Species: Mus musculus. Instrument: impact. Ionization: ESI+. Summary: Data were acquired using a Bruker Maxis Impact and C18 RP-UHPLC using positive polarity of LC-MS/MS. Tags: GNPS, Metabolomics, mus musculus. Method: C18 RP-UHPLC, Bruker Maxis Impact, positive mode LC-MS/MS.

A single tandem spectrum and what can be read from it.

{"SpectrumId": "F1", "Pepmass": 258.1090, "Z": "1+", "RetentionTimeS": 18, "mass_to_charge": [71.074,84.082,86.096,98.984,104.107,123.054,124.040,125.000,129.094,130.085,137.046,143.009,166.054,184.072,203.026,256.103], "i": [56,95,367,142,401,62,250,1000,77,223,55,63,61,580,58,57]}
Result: Level 3: C8H20NO6P | [M+H]+ | Glycero-3-phosphocholine or isomer | C[N+](C)(C)CCOP(=O)([O-])OCC(O)CO Could also be LPE O-3:0 (CCCOCC(O)COP(=O)(O)OCCN).
Peak formulas, by exact mass: 86.096 = C5H12N+; 98.984 = H4O4P+; 104.107 = C5H14NO+; 125.000 = C2H6O4P+; 184.072 = C5H15NO4P+ (C3H6O2 lost)
